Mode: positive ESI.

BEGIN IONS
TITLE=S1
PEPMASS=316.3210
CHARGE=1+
316.321 100 C19H42NO2+ (precursor)
106.087 43
88.076 24
57.070 14 C4H9+
70.066 11
71.086 8 C5H11+
80.948 6
303.317 5
207.801 5
52.921 4
85.101 4 C6H13+
110.931 4
91.982 4
END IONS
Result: Ion formula C19H42NO2+; adduct and structure open. It comes off at 6.1 min.

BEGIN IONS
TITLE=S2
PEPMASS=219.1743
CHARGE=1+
219.174 100 C15H23O+ (precursor)
203.143 21 C14H19O+
82.945 20
121.101 15 C9H13+
135.117 14 C10H15+
93.070 14 C7H9+
95.049 11 C6H7O+
107.086 11 C8H11+
123.024 11
81.070 10 C6H9+
95.086 8 C7H11+
69.071 7 C5H9+
141.001 7
137.133 6 C10H17+
149.132 6 C11H17+
177.128 5 C12H17O+
END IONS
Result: Ion formula C15H23O+; adduct and structure open. It comes off at 5.6 min.
Structure candidates for C15H24O2 [M+H-H2O]+, most likely first: 0.30 2,6-di-tert-butyl-4-methoxyphenol, COc1cc(C(C)(C)C)c(O)c(C(C)(C)C)c1 | 0.06 3,5-Di-tert-butyl-4-hydroxybenzyl alcohol, CC(C)(C)c1cc(CO)cc(C(C)(C)C)c1O | 0.64 other

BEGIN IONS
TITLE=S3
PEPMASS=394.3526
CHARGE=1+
89.060 100
195.123 47 C8H19O5+
133.086 40
107.070 9 C4H11O3+
151.096 8 C6H15O4+
177.112 6
57.070 5 C4H9+
218.207 3
71.086 3
218.233 2
END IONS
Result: Likely formula C21H44O5 ([M+NH4]+, ion C21H48NO5+). Likely class: Organooxygen compounds. It comes off at 6.1 min.
Structure candidates for C21H44O5 [M+NH4]+, most likely first: 0.13 2-[2-[2-(2-tridecoxyethoxy)ethoxy]ethoxy]ethanol, CCCCCCCCCCCCCOCCOCCOCCOCCO | 0.06 2-[2-[2-(2-tridecan-7-yloxyethoxy)ethoxy]ethoxy]ethanol, CCCCCCC(CCCCCC)OCCOCCOCCOCCO | 0.04 CCCCCCCCCCCC(C)OCCOCCOCCOCCO (in silico) | 0.77 other

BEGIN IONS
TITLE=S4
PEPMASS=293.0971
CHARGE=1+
123.024 100 C7H4FO+
70.041 25
293.097 22 C19H14FO2+ (precursor)
197.059 15 C13H9O2+
125.015 3
183.127 2
60.906 2
144.984 2
END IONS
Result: Likely formula C19H13FO2 ([M+H]+, ion C19H14FO2+). Likely class: Benzene and substituted derivatives. It comes off at 5.8 min.
Structure candidates for C19H13FO2 [M+H]+, most likely first: 0.26 (2-fluorophenyl)-(4-phenoxyphenyl)methanone, O=C(c1ccc(Oc2ccccc2)cc1)c1ccccc1F | 0.08 (4-fluorophenyl)-(4-phenoxyphenyl)methanone, O=C(c1ccc(F)cc1)c1ccc(Oc2ccccc2)cc1 | 0.66 other

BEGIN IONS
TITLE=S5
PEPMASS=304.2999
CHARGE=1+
304.300 100 C21H38N+ (precursor)
91.055 53 C7H7+
217.971 32
212.237 20 C14H30N+
80.050 15 C5H6N+
58.066 15 C3H8N+
57.071 6 C4H9+
143.135 4
133.017 4
150.832 3
61.011 3
END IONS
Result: Ion formula C21H38N+; adduct and structure open. Likely class: Benzene and substituted derivatives. It comes off at 5.7 min.

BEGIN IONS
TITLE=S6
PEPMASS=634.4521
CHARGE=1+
89.060 100 C4H9O2+ (*CCOCCO)
71.086 55 C5H11+ (*CCCCC)
133.086 45 C6H13O3+ (*CCOCCOCCO)
85.102 29 C6H13+ (*CCCCCC)
291.231 26
57.070 24 C4H9+ (*CCCC)
247.206 20 C17H27O+ (*CCOc1ccc(CCCCCCCCC)cc1)
121.065 17 C8H9O+
87.045 15 C4H7O2+
165.091 11 C10H13O2+
177.113 10 C8H17O4+ (*CCOCCOCCOCCO)
147.080 8 C10H11O+
149.096 5 C10H13O+
131.071 4 C6H11O3+
224.858 4
91.055 3 C7H7+ benzyl/tropylium
73.066 3
107.071 3 C4H11O3+ (*OCCOCCO)
93.070 3 C7H9+
158.964 3
119.086 2 C9H11+
135.081 2 C9H11O+
154.012 2
103.012 2
END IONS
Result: Neutral formula C33H60O10 ([M+NH4]+); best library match Nonoxynol-9, SMILES CCCCCCCCCc1ccc(OCCOCCOCCOCCOCCOCCOCCOCCOCCO)cc1. (Benzenoids / Phenol ethers). It comes off at 5.8 min.

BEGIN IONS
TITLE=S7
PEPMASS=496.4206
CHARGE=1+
89.060 100
133.086 46
283.175 11 C12H27O7+
177.112 10
218.922 2
107.071 2
57.071 2
239.149 2
71.086 2
END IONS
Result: Likely formula C26H54O7 ([M+NH4]+, ion C26H58NO7+). Likely class: Organooxygen compounds. It comes off at 6.2 min.
Structure candidates for C26H54O7 [M+NH4]+, most likely first: 0.30 3,6,9,12,15,18-Hexaoxadotriacontan-1-ol, CCCCCCCCCCCCCCOCCOCCOCCOCCOCCOCCO | 0.07 CCCCCCCCCCCCC(C)OCCOCCOCCOCCOCCOCCO (in silico) | 0.63 other

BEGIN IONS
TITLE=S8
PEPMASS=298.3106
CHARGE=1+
298.309 100 C19H40NO+ (precursor)
74.061 40 C3H8NO+
257.267 36
74.097 25 C4H12N+
57.070 17 C4H9+
71.086 9 C5H11+
84.081 5 C5H10N+
57.034 5 C3H5O+
212.909 4
177.929 4
242.094 4
69.071 4 C5H9+
58.022 4
56.067 3
51.976 3
END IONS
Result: Likely formula C19H39NO ([M+H]+, ion C19H40NO+). It comes off at 6.5 min.

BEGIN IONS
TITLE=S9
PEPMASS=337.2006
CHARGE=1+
149.096 100 C10H13O+
111.081 34 C7H11O+
85.065 30 C5H9O+
81.070 24 C6H9+
217.990 22
133.101 22 C10H13+
153.091 18 C9H13O2+
109.065 18 C7H9O+
57.071 18 C4H9+
79.055 16 C6H7+
55.055 14 C4H7+
127.076 14 C7H11O2+
69.034 13 C4H5O+
57.034 12 C3H5O+
93.070 11 C7H9+
73.029 11 C3H5O2+
69.070 11 C5H9+
71.050 10 C4H7O+
85.029 10 C4H5O2+
67.055 10 C5H7+
95.086 9 C7H11+
83.086 8 C6H11+
171.101 7 C9H15O3+
111.044 7 C6H7O2+
91.055 6 C7H7+
107.086 6 C8H11+
97.065 6 C6H9O+
55.019 5 C3H3O+
99.045 5 C5H7O2+
135.080 5 C9H11O+
303.315 4
103.040 4 C4H7O3+
129.091 4
115.075 4
112.051 4
89.060 4
END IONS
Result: Likely formula C19H28O5 ([M+H]+, ion C19H29O5+). It comes off at 6.0 min.

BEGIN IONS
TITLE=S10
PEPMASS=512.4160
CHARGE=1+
89.060 100 C4H9O2+
133.086 54 C6H13O3+
177.112 11 C8H17O4+
327.201 6 C14H31O8+
107.071 3
87.045 3
END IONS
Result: Likely formula C26H54O8 ([M+NH4]+, ion C26H58NO8+). Likely class: Organooxygen compounds. It comes off at 5.9 min.
Structure candidates for C26H54O8 [M+NH4]+, most likely first: 0.32 Dodecylheptaglycol, CCCCCCCCCCCCOCCOCCOCCOCCOCCOCCOCCO | 0.04 CCCCCCCCCCC(C)OCCOCCOCCOCCOCCOCCOCCO (in silico) | 0.64 other

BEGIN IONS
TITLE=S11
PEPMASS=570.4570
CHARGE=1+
89.060 100 C4H9O2+
133.086 48 C6H13O3+
177.112 10 C8H17O4+
87.045 4 C4H7O2+
371.228 4
107.071 2
END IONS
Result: Likely formula C29H60O9 ([M+NH4]+, ion C29H64NO9+). Likely class: Organooxygen compounds. It comes off at 6.0 min.
Structure candidates for C29H60O9 [M+NH4]+, most likely first: 0.26 CCCCCCCCCCCC(C)OCCOCCOCCOCCOCCOCCOCCOCCO | 0.14 CCCCCCCCCCCCCOCCOCCOCCOCCOCCOCCOCCOCCO | 0.04 CCCCCCCCCCC(CC)OCCOCCOCCOCCOCCOCCOCCOCCO (in silico) | 0.03 CCCCCCC(CCCCCC)OCCOCCOCCOCCOCCOCCOCCOCCO (in silico) | 0.53 other

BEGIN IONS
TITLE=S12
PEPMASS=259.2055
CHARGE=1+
217.159 100 C15H21O+
259.206 47 C18H27O+ (precursor)
199.148 38 C15H19+
147.080 33 C10H11O+
171.116 25 C13H15+
157.101 19 C12H13+
147.117 15 C11H15+
133.101 13 C10H13+
184.125 11 C14H16+•
189.127 11 C13H17O+
185.132 8 C14H17+
173.133 8 C13H17+
175.112 7 C12H15O+
159.117 7 C12H15+
170.109 6
97.065 5 C6H9O+
82.945 5
66.095 5
156.128 5
91.030 4
END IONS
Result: Ion formula C18H27O+; adduct and structure open. It comes off at 6.0 min.

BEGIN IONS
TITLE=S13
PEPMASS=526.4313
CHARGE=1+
89.060 100
133.086 53
177.112 11
327.201 6 C14H31O8+
87.045 3
107.071 3
END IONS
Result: Likely formula C27H56O8 ([M+NH4]+, ion C27H60NO8+). Likely class: Organooxygen compounds. It comes off at 6.0 min.
Structure candidates for C27H56O8 [M+NH4]+, most likely first: 0.19 CCCCCCCCCCCCCOCCOCCOCCOCCOCCOCCOCCO | 0.10 CCCCCCCCCCCC(C)OCCOCCOCCOCCOCCOCCOCCO (in silico) | 0.71 other

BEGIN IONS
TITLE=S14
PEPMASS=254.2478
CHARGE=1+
254.247 100 C16H32NO+ (precursor)
96.081 27 C6H10N+
95.086 18 C7H11+
69.070 15 C5H9+
83.086 14 C6H11+
81.070 12 C6H9+
67.055 10 C5H7+
55.055 8 C4H7+
57.070 8 C4H9+
97.101 6 C7H13+
236.237 6 C16H30N+
109.101 5 C8H13+
82.065 4 C5H8N+
110.096 4 C7H12N+
224.872 3
124.112 3 C8H14N+
80.948 3
100.076 3 C5H10NO+
79.055 3 C6H7+
71.086 3 C5H11+
185.889 2
109.088 2
111.117 2 C8H15+
84.081 2 C5H10N+
85.042 2
155.028 2
67.058 2
END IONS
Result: Likely formula C16H31NO ([M+H]+, ion C16H32NO+). It comes off at 6.3 min.

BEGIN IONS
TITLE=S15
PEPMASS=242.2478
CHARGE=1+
242.248 100 C15H32NO+ (precursor)
70.066 23 C4H8N+
69.071 23 C5H9+
84.081 22 C5H10N+
83.086 19 C6H11+
55.055 18 C4H7+
57.071 13 C4H9+
97.102 10 C7H13+
71.086 7 C5H11+
224.237 6 C15H30N+
56.050 4 C3H6N+
184.889 4
67.055 3 C5H7+
95.086 3 C7H11+
81.070 3 C6H9+
85.102 3 C6H13+
98.097 3 C6H12N+
111.117 2 C8H15+
106.951 1
109.101 1
181.086 1
191.125 1
END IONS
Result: Likely formula C15H31NO ([M+H]+, ion C15H32NO+). It comes off at 6.4 min.

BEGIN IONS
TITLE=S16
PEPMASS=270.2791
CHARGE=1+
270.279 100 C17H36NO+ (precursor)
57.071 40 C4H9+
71.086 25 C5H11+
85.102 12 C6H13+
220.155 3
83.086 1
69.070 1
135.003 1
END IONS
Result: Ion formula C17H36NO+; adduct and structure open. It comes off at 6.4 min.

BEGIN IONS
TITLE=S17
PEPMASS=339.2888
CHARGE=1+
69.070 100 C5H9+
83.086 72 C6H11+
339.289 59 C21H39O3+ (precursor)
95.086 53 C7H11+
55.055 50 C4H7+
81.070 47 C6H9+
97.102 44 C7H13+
57.034 43 C3H5O+
57.071 35 C4H9+
67.055 30 C5H7+
109.102 23 C8H13+
121.101 22 C9H13+
71.086 19 C5H11+
135.117 19 C10H15+
93.070 15 C7H9+
107.086 13 C8H11+
218.026 12
111.117 11 C8H15+
149.132 11 C11H17+
85.102 11 C6H13+
79.055 9 C6H7+
97.065 8 C6H9O+
123.116 7 C9H15+
111.080 5 C7H11O+
163.147 4 C12H19+
265.252 4
113.096 4
85.065 3
247.240 3
71.050 3
125.096 3
177.164 2
133.065 2
139.112 2
303.325 2
END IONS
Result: Ion formula C21H39O3+; adduct and structure open. Likely class: Glycerolipids. It comes off at 5.6 min.

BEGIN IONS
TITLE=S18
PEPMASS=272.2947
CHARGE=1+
272.294 100 C17H38NO+ (precursor)
57.071 25 C4H9+
62.061 23 C2H8NO+
71.086 12 C5H11+
85.102 5 C6H13+
254.284 4 C17H36N+
106.066 4
219.907 3
191.799 3
END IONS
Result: Likely formula C17H37NO ([M+H]+, ion C17H38NO+). It comes off at 5.6 min.
Structure candidates for C17H37NO [M+H]+, most likely first: 0.12 CCCCCCCCCCCCCC(C)NCCO (in silico) | 0.10 2-pentadecoxyethanamine, CCCCCCCCCCCCCCCOCCN | 0.78 other

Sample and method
Organism or sample type: Escherichia coli
Instrument: Q Exactive HF
Preparation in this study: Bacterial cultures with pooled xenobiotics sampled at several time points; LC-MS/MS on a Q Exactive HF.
Time: time point 6
Method: Q Exactive HF
Data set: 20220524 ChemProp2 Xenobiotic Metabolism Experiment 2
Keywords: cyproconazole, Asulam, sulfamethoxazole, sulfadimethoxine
